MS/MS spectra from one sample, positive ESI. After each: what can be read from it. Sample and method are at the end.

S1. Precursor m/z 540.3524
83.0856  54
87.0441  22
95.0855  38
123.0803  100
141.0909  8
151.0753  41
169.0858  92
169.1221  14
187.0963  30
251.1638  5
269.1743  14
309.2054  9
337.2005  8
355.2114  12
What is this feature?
Composition C29H50NO8+; not identified further. Class: Carboxylic acids and derivatives. Elutes at 402 s.
Peaks:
- m/z 83.0856 C6H11+
- m/z 87.0441 C4H7O2+
- m/z 95.0855 C7H11+
- m/z 123.0803 C8H11O+
- m/z 141.0909 C8H13O2+
- m/z 151.0753 C9H11O2+
- m/z 169.0858 C9H13O3+
- m/z 169.1221 C10H17O2+
- m/z 187.0963 C9H15O4+
- m/z 251.1638 C15H23O3+
- m/z 269.1743 C15H25O4+
- m/z 309.2054 C18H29O4+
- m/z 337.2005 C19H29O5+
- m/z 355.2114 C19H31O6+ (loss of C10H19NO2)

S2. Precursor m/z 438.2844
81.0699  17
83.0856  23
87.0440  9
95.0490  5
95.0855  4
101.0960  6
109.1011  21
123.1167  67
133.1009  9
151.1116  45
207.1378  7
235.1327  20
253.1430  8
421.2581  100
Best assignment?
C24H40NO6+; most likely C24H36O6 as [M+NH4]+. No structure assigned. Elutes at 382 s.
Peaks:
- m/z 81.0699 C6H9+
- m/z 83.0856 C6H11+
- m/z 87.0440 C4H7O2+
- m/z 95.0490 C6H7O+
- m/z 95.0855 C7H11+
- m/z 101.0960 C6H13O+
- m/z 109.1011 C8H13+
- m/z 123.1167 C9H15+
- m/z 133.1009 C10H13+
- m/z 151.1116 C10H15O+
- m/z 207.1378 C13H19O2+
- m/z 235.1327 C14H19O3+
- m/z 253.1430 C14H21O4+ (loss of C10H19NO2)
- m/z 421.2581 C24H37O6+ (loss of NH3)

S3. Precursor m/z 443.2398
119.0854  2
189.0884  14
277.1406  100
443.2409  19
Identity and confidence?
Composition C24H36NaO6+; not identified further. Class: Prenol lipids. Elutes at 384 s.
Peaks:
- m/z 189.0884 C10H14NaO2+
- m/z 277.1406 C14H22NaO4+ (loss of C10H14O2)
- m/z 443.2409 C24H36NaO6+ (precursor)

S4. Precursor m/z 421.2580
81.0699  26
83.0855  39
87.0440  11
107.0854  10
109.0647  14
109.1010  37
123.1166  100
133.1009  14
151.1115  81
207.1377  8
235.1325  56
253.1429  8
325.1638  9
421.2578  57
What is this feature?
Composition C24H37O6+; not identified further. Elutes at 382 s.
Peaks:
- m/z 81.0699 C6H9+
- m/z 83.0855 C6H11+
- m/z 87.0440 C4H7O2+
- m/z 107.0854 C8H11+
- m/z 109.0647 C7H9O+
- m/z 109.1010 C8H13+
- m/z 123.1166 C9H15+
- m/z 133.1009 C10H13+
- m/z 151.1115 C10H15O+
- m/z 207.1377 C13H19O2+
- m/z 235.1325 C14H19O3+ (loss of C10H18O3)
- m/z 253.1429 C14H21O4+ (loss of C10H16O2)
- m/z 325.1638 C17H25O6+ (loss of C7H12)
- m/z 421.2578 C24H37O6+ (precursor)

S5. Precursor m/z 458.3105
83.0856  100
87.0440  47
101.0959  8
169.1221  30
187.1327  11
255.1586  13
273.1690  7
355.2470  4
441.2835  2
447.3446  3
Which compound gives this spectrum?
C24H44NO7+; most likely C24H40O7 as [M+NH4]+. No structure assigned. Elutes at 378 s.
Peaks:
- m/z 83.0856 C6H11+
- m/z 87.0440 C4H7O2+
- m/z 101.0959 C6H13O+
- m/z 169.1221 C10H17O2+
- m/z 187.1327 C10H19O3+
- m/z 255.1586 C14H23O4+
- m/z 273.1690 C14H25O5+ (loss of C10H19NO2)

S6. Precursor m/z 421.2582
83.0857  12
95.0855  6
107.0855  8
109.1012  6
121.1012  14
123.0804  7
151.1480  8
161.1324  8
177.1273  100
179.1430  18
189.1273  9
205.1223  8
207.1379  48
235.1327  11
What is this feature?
Ion formula probably C24H37O6+. Elutes at 351 s.
Peaks:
- m/z 83.0857 C6H11+
- m/z 95.0855 C7H11+
- m/z 107.0855 C8H11+
- m/z 109.1012 C8H13+
- m/z 121.1012 C9H13+
- m/z 123.0804 C8H11O+
- m/z 151.1480 C11H19+
- m/z 161.1324 C12H17+
- m/z 177.1273 C12H17O+
- m/z 179.1430 C12H19O+
- m/z 189.1273 C13H17O+
- m/z 205.1223 C13H17O2+
- m/z 207.1379 C13H19O2+
- m/z 235.1327 C14H19O3+ (loss of C10H18O3)

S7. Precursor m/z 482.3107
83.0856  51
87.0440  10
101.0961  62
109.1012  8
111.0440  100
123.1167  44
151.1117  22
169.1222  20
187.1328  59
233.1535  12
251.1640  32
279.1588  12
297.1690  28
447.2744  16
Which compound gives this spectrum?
Composition C26H44NO7+; not identified further. Elutes at 351 s.
Peaks:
- m/z 83.0856 C6H11+
- m/z 87.0440 C4H7O2+
- m/z 101.0961 C6H13O+
- m/z 109.1012 C8H13+
- m/z 111.0440 C6H7O2+
- m/z 123.1167 C9H15+
- m/z 151.1117 C10H15O+
- m/z 169.1222 C10H17O2+
- m/z 187.1328 C10H19O3+
- m/z 233.1535 C15H21O2+
- m/z 251.1640 C15H23O3+
- m/z 279.1588 C16H23O4+
- m/z 297.1690 C16H25O5+ (loss of C10H19NO2)
- m/z 447.2744 C26H39O6+ (loss of H2O + NH3)

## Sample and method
Sample origin: Homo sapiens
Instrument: Q Exactive
Preparation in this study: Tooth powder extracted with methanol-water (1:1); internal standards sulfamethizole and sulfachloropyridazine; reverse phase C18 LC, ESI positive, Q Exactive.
Clinical group: no disease reported
Method: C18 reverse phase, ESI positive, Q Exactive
Extract: methanol-water (1:1)
Material: tooth powder
Dataset: phase2 1000 teeth
Accession: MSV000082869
